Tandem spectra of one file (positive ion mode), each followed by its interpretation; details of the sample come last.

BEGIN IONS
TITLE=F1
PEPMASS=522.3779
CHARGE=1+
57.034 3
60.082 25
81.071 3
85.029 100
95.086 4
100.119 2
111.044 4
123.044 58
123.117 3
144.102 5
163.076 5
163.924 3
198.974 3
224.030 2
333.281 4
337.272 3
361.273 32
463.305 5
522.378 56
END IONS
Likely formula C30H51NO6 ([M+H]+, ion C30H52NO6+). Likely class: Fatty Acyls. Confidence 0.97. Retention time: 5.8 min.
Fragment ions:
60.082 C3H10N+
85.029 C4H5O2+
95.086 C7H11+
123.044 C7H7O2+
144.102 C7H14NO2+
163.076 C10H11O2+
333.281 C22H37O2+
361.273 C23H37O3+
463.305 C27H43O6+
522.378 C30H52NO6+ (precursor)
Candidates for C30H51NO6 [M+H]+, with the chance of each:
C[N+](C)(C)CC(CC(=O)[O-])OC(=O)CCCCCCCCCCCCCCCCc1cc(O)cc(O)c1 (in silico) 0.18
CC(CCCCCCCCCCCCCCc1cc(O)cc(O)c1)C(=O)OC(CC(=O)[O-])C[N+](C)(C)C (in silico) 0.03
other 0.79

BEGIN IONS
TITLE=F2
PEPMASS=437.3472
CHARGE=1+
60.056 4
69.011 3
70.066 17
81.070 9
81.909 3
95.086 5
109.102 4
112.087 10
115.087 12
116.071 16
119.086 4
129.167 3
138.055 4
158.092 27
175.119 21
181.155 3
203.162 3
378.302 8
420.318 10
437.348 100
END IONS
Likely formula C24H44N4O3 ([M+H]+, ion C24H45N4O3+). Confidence 0.96. Retention time: 5.9 min.
Fragment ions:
70.066 C4H8N+
81.070 C6H9+
95.086 C7H11+
109.102 C8H13+
112.087 C5H10N3+
115.087 C5H11N2O+
116.071 C5H10NO2+
119.086 C9H11+
138.055 C7H8NO2+
158.092 C6H12N3O2+
175.119 C6H15N4O2+
378.302 C23H40NO3+
437.348 C24H45N4O3+ (precursor)

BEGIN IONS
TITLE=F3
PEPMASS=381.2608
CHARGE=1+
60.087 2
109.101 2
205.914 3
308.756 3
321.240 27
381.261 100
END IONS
Composition C20H38NaO5+; not identified further. Confidence 0.90. Retention time: 6.0 min.
Fragment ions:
109.101 C8H13+
321.240 C18H34NaO3+
381.261 C20H38NaO5+ (precursor)
Candidates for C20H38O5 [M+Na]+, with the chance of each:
CCCC1OC(CC(C)C)CC(CC(OC(C)=O)C(C)CC(C)O)O1 0.07
10-acetyloxy-9-hydroxyoctadecanoic acid, CCCCCCCCC(OC(C)=O)C(O)CCCCCCCC(=O)O 0.05
CCCC1OC(CC)CC(CCC(O)CCCC(CC)OC(C)=O)O1 0.04
other 0.84

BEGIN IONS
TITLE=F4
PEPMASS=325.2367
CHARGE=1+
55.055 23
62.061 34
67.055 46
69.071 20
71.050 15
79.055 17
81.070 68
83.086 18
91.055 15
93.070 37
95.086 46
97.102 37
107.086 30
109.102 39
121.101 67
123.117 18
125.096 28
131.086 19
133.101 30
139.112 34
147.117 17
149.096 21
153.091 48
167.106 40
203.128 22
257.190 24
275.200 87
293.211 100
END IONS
Composition C19H33O4+; not identified further. Confidence 1.00. Retention time: 6.0 min.
Fragment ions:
55.055 C4H7+
67.055 C5H7+
69.071 C5H9+
71.050 C4H7O+
79.055 C6H7+
81.070 C6H9+
83.086 C6H11+
91.055 C7H7+
93.070 C7H9+
95.086 C7H11+
97.102 C7H13+
107.086 C8H11+
109.102 C8H13+
121.101 C9H13+
123.117 C9H15+
125.096 C8H13O+
131.086 C10H11+
133.101 C10H13+
139.112 C9H15O+
147.117 C11H15+
149.096 C10H13O+
153.091 C9H13O2+
167.106 C10H15O2+
203.128 C10H19O4+
257.190 C18H25O+
275.200 C18H27O2+
293.211 C18H29O3+

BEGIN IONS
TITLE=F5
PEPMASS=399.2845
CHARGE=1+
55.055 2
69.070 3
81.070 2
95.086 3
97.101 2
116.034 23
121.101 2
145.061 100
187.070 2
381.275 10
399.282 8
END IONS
Composition C21H39N2O5+; not identified further. Likely class: Carboxylic acids and derivatives. Confidence 0.92. Retention time: 6.1 min.
Fragment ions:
116.034 C4H6NO3+
145.061 C5H9N2O3+
381.275 C21H37N2O4+
399.282 C21H39N2O5+ (precursor)

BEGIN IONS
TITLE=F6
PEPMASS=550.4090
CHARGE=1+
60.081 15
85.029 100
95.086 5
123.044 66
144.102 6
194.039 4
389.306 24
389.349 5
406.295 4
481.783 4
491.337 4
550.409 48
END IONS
Likely formula C32H55NO6 ([M+H]+, ion C32H56NO6+). Likely class: Fatty Acyls. Confidence 0.97. Retention time: 6.3 min.
Fragment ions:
60.081 C3H10N+
85.029 C4H5O2+
95.086 C7H11+
123.044 C7H7O2+
144.102 C7H14NO2+
389.306 C25H41O3+
406.295 C24H40NO4+
491.337 C29H47O6+
550.409 C32H56NO6+ (precursor)
Candidates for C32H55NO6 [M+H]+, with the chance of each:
C[N+](C)(C)CC(CC(=O)[O-])OC(=O)CCCCCCCCCCCCCCCCCCc1cc(O)cc(O)c1 (in silico) 0.23
other 0.77

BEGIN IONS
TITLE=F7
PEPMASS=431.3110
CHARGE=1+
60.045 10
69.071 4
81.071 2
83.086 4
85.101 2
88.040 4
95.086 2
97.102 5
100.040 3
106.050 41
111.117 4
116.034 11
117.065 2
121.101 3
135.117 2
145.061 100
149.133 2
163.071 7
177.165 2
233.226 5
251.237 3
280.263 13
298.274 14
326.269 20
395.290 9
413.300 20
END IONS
Likely formula C22H42N2O6 ([M+H]+, ion C22H43N2O6+). Likely class: Carboxylic acids and derivatives. Confidence 0.99. Retention time: 6.3 min.
Fragment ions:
60.045 C2H6NO+
83.086 C6H11+
88.040 C3H6NO2+
97.102 C7H13+
106.050 C3H8NO3+
116.034 C4H6NO3+
145.061 C5H9N2O3+
163.071 C5H11N2O4+
233.226 C17H29+
280.263 C18H34NO+
298.274 C18H36NO2+
326.269 C19H36NO3+
395.290 C22H39N2O4+
Candidates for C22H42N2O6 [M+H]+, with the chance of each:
N-3-hydroxy-13-methyl-hexadecanoyl glycyl-serine, CC(C)CCCCCCCCCCCC(O)CC(=O)NCC(=O)NC(CO)C(=O)O 0.30
CCCCCCCCCCCCCCC(O)CC(=O)NCC(=O)NC(CO)C(=O)O (in silico) 0.03
CCCC(C)CCCCCCCCCC(O)CC(=O)NCC(=O)NC(CO)C(=O)O 0.03
other 0.64

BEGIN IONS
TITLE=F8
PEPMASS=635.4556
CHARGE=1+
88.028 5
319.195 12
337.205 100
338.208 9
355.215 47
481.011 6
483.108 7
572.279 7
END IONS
Unassigned. Retention time: 6.5 min.

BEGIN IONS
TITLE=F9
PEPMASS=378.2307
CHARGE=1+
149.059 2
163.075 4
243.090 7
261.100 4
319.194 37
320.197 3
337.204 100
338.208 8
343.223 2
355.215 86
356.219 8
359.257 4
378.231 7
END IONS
Not annotated. Retention time: 6.5 min.

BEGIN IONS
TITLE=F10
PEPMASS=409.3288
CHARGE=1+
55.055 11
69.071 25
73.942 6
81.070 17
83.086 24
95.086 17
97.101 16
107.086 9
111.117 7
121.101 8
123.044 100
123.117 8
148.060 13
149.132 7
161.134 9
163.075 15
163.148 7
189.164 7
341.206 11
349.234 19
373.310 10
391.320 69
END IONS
Likely formula C25H44O4 ([M+H]+, ion C25H45O4+). Confidence 0.94. Retention time: 6.7 min.
Fragment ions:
55.055 C4H7+
69.071 C5H9+
81.070 C6H9+
83.086 C6H11+
95.086 C7H11+
97.101 C7H13+
107.086 C8H11+
111.117 C8H15+
121.101 C9H13+
123.044 C7H7O2+
123.117 C9H15+
149.132 C11H17+
163.075 C10H11O2+
163.148 C12H19+
189.164 C14H21+
373.310 C25H41O2+
391.320 C25H43O3+

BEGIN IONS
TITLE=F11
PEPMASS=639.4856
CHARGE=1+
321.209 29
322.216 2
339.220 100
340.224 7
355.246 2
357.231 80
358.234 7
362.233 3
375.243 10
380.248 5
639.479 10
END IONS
Unassigned. Retention time: 7.0 min.

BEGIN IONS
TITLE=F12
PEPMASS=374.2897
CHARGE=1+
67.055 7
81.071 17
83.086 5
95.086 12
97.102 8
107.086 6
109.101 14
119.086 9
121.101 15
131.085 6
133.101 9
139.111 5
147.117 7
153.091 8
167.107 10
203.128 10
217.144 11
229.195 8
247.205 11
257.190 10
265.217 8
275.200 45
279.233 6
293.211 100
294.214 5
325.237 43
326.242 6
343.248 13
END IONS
Likely formula C20H36O5 ([M+NH4]+, ion C20H40NO5+). Confidence 0.97. Retention time: 7.0 min.
Fragment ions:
67.055 C5H7+
81.071 C6H9+
83.086 C6H11+
95.086 C7H11+
97.102 C7H13+
107.086 C8H11+
109.101 C8H13+
119.086 C9H11+
121.101 C9H13+
131.085 C10H11+
133.101 C10H13+
139.111 C9H15O+
147.117 C11H15+
153.091 C9H13O2+
167.107 C10H15O2+
203.128 C10H19O4+
217.144 C11H21O4+
229.195 C17H25+
257.190 C18H25O+
265.217 C17H29O2+
275.200 C18H27O2+
279.233 C18H31O2+
293.211 C18H29O3+
325.237 C19H33O4+
343.248 C19H35O5+

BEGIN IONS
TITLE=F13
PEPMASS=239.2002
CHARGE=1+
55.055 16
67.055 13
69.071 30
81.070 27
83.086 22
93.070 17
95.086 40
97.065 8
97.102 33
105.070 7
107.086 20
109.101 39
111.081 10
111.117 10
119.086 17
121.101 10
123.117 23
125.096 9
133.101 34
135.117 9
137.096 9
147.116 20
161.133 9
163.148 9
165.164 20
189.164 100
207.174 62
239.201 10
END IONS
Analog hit: FA 18:1;O methyl ester | [M+H-H2O]+ | delta -56.0626 | -C4H8. That gives C15H27O2+. The formula is firmer than the structure. Retention time: 7.5 min.
Fragment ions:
55.055 C4H7+
67.055 C5H7+
69.071 C5H9+
81.070 C6H9+
83.086 C6H11+
93.070 C7H9+
95.086 C7H11+
97.065 C6H9O+
97.102 C7H13+
105.070 C8H9+
107.086 C8H11+
109.101 C8H13+
111.081 C7H11O+
111.117 C8H15+
119.086 C9H11+
121.101 C9H13+
123.117 C9H15+
125.096 C8H13O+
135.117 C10H15+
137.096 C9H13O+
161.133 C12H17+
163.148 C12H19+
165.164 C12H21+
189.164 C14H21+
207.174 C14H23O+
239.201 C15H27O2+ (precursor)

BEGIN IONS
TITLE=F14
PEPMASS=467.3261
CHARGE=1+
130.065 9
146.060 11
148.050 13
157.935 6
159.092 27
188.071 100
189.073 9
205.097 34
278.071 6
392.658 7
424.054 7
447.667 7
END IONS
C29H42N2O3, [M+H]+: FA 18:2 amide of tryptophan or an isomer (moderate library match). Belongs to N-acyl amide. Retention time: 7.6 min.
Fragment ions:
130.065 C9H8N+
146.060 C9H8NO+
159.092 C10H11N2+
188.071 C11H10NO2+
205.097 C11H13N2O2+

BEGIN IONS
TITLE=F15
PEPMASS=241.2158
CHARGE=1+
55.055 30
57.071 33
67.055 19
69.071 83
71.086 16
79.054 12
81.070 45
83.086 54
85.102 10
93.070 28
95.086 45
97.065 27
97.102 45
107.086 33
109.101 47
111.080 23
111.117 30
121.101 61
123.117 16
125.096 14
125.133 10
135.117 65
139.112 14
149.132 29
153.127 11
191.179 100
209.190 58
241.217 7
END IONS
Likely formula C15H28O2 ([M+H]+, ion C15H29O2+). Confidence 0.77. Retention time: 7.9 min.
Fragment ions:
55.055 C4H7+
57.071 C4H9+
67.055 C5H7+
69.071 C5H9+
71.086 C5H11+
79.054 C6H7+
81.070 C6H9+
83.086 C6H11+
85.102 C6H13+
93.070 C7H9+
95.086 C7H11+
97.065 C6H9O+
97.102 C7H13+
107.086 C8H11+
109.101 C8H13+
111.080 C7H11O+
111.117 C8H15+
121.101 C9H13+
123.117 C9H15+
125.096 C8H13O+
125.133 C9H17+
139.112 C9H15O+
153.127 C10H17O+
191.179 C14H23+
209.190 C14H25O+
241.217 C15H29O2+ (precursor)

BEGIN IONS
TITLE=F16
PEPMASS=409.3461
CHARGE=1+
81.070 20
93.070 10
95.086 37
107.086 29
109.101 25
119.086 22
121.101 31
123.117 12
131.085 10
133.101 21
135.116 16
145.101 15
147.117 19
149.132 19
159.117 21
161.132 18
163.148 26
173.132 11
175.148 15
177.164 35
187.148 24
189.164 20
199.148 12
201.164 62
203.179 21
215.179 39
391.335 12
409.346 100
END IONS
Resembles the [M+H-H2O]+ spectrum of methyl betulonate (C=C(C)C1CCC2(C(=O)OC)CCC3(C)C(CCC4C5(C)CCC(=O)C(C)(C)C5CCC43C)C12, m/z 451.3571); the precursor differs by -C2H2O. Ion formula C29H45O+. Treat the relationship as a lead only. Retention time: 8.0 min.
Fragment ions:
81.070 C6H9+
93.070 C7H9+
95.086 C7H11+
107.086 C8H11+
109.101 C8H13+
119.086 C9H11+
121.101 C9H13+
123.117 C9H15+
133.101 C10H13+
135.116 C10H15+
145.101 C11H13+
147.117 C11H15+
149.132 C11H17+
159.117 C12H15+
161.132 C12H17+
163.148 C12H19+
175.148 C13H19+
177.164 C13H21+
187.148 C14H19+
189.164 C14H21+
199.148 C15H19+
201.164 C15H21+
203.179 C15H23+
215.179 C16H23+
409.346 C29H45O+ (precursor)

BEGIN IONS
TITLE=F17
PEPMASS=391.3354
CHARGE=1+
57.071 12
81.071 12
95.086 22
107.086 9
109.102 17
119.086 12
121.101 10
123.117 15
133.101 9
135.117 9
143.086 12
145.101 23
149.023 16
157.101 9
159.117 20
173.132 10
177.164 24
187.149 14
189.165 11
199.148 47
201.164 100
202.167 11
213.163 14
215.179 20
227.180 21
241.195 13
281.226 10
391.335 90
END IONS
Composition C29H43+; not identified further. Another ion of the same compound would help confirm this. Confidence 0.96. Retention time: 8.1 min.
Fragment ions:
57.071 C4H9+
81.071 C6H9+
95.086 C7H11+
107.086 C8H11+
109.102 C8H13+
119.086 C9H11+
121.101 C9H13+
123.117 C9H15+
133.101 C10H13+
135.117 C10H15+
143.086 C11H11+
145.101 C11H13+
157.101 C12H13+
159.117 C12H15+
173.132 C13H17+
177.164 C13H21+
187.149 C14H19+
189.165 C14H21+
199.148 C15H19+
201.164 C15H21+
215.179 C16H23+
227.180 C17H23+
241.195 C18H25+
281.226 C21H29+
391.335 C29H43+ (precursor)

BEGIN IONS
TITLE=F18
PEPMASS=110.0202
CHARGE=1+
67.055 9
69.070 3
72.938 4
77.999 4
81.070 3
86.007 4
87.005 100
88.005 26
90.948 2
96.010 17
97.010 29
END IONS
No annotation. Retention time: 8.1 min.

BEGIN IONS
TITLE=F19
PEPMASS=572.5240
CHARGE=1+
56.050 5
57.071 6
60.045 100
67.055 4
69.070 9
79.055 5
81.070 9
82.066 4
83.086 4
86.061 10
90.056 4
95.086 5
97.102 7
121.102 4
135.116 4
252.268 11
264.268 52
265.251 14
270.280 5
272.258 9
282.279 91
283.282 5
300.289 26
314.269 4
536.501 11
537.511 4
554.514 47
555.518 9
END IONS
Likely formula C34H69NO5 ([M+H]+, ion C34H70NO5+). Likely class: Sphingolipids. Confidence 0.99. Retention time: 8.8 min.
Fragment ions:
56.050 C3H6N+
57.071 C4H9+
60.045 C2H6NO+
69.070 C5H9+
79.055 C6H7+
81.070 C6H9+
82.066 C5H8N+
83.086 C6H11+
86.061 C4H8NO+
95.086 C7H11+
97.102 C7H13+
121.102 C9H13+
252.268 C17H34N+
264.268 C18H34N+
270.280 C17H36NO+
272.258 C16H34NO2+
282.279 C18H36NO+
300.289 C18H38NO2+
554.514 C34H68NO4+

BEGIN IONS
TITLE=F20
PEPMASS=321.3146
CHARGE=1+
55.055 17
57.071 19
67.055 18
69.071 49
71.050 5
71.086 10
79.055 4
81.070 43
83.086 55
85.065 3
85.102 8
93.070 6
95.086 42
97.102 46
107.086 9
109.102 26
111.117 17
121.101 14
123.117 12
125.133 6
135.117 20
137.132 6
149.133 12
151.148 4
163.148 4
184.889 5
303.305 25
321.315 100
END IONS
Composition C22H41O+; not identified further. Confidence 1.00. Retention time: 9.0 min.
Fragment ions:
55.055 C4H7+
57.071 C4H9+
67.055 C5H7+
69.071 C5H9+
71.050 C4H7O+
71.086 C5H11+
79.055 C6H7+
81.070 C6H9+
83.086 C6H11+
85.065 C5H9O+
85.102 C6H13+
93.070 C7H9+
95.086 C7H11+
97.102 C7H13+
107.086 C8H11+
109.102 C8H13+
111.117 C8H15+
121.101 C9H13+
123.117 C9H15+
125.133 C9H17+
135.117 C10H15+
137.132 C10H17+
149.133 C11H17+
151.148 C11H19+
163.148 C12H19+
303.305 C22H39+
321.315 C22H41O+ (precursor)

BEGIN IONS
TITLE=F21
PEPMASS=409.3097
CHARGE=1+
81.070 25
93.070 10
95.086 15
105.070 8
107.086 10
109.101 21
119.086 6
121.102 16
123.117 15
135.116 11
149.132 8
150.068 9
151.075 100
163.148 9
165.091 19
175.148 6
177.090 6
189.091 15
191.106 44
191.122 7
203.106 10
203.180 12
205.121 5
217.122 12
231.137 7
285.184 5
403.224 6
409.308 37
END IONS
Composition C28H41O2+; not identified further. Likely class: Prenol lipids. Confidence 0.99. Retention time: 9.1 min.
Fragment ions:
81.070 C6H9+
93.070 C7H9+
95.086 C7H11+
105.070 C8H9+
107.086 C8H11+
109.101 C8H13+
119.086 C9H11+
121.102 C9H13+
123.117 C9H15+
135.116 C10H15+
149.132 C11H17+
151.075 C9H11O2+
163.148 C12H19+
165.091 C10H13O2+
175.148 C13H19+
189.091 C12H13O2+
191.106 C12H15O2+
203.180 C15H23+
285.184 C19H25O2+
409.308 C28H41O2+ (precursor)
Candidates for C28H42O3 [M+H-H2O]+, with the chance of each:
13'-Hydroxy-gamma-tocotrienol, CC(=CCCC(C)=CCCC(C)=CCCC1(C)CCc2cc(O)c(C)c(C)c2O1)CO 0.13
other 0.87

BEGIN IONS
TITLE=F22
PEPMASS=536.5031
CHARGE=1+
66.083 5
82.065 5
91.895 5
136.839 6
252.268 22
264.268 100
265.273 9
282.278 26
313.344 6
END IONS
Fragments are those of a ceramide. Mass fits Cer 18:1;O2/16:1, C34H65NO3, as [M+H]+. Retention time: 9.1 min.
Fragment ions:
82.065 C5H8N+
252.268 C17H34N+
264.268 C18H34N+

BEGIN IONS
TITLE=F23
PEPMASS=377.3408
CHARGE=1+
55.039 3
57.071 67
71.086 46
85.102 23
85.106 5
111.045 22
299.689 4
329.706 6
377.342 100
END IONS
Likely formula C25H44O2 ([M+H]+, ion C25H45O2+). Likely class: Phenols. Confidence 0.98. Retention time: 9.3 min.
Fragment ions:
57.071 C4H9+
71.086 C5H11+
85.102 C6H13+
111.045 C6H7O2+
377.342 C25H45O2+ (precursor)
Candidates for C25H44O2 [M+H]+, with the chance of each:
5-Nonadecylresorcinol, CCCCCCCCCCCCCCCCCCCc1cc(O)cc(O)c1 0.35
other 0.65

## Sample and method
Source: Rattus norvegicus
Instrument: Q Exactive
Method: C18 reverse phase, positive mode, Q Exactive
Strain: Sprague Dawley
Material: feces
Extract: methanol-water methanol-water (1:1)
Latitude and longitude as deposited: 42.06 N, 87.67 W
Time: time point 1
Treatment: control diet
Project: ONR Primary - Stool and Plasma
MassIVE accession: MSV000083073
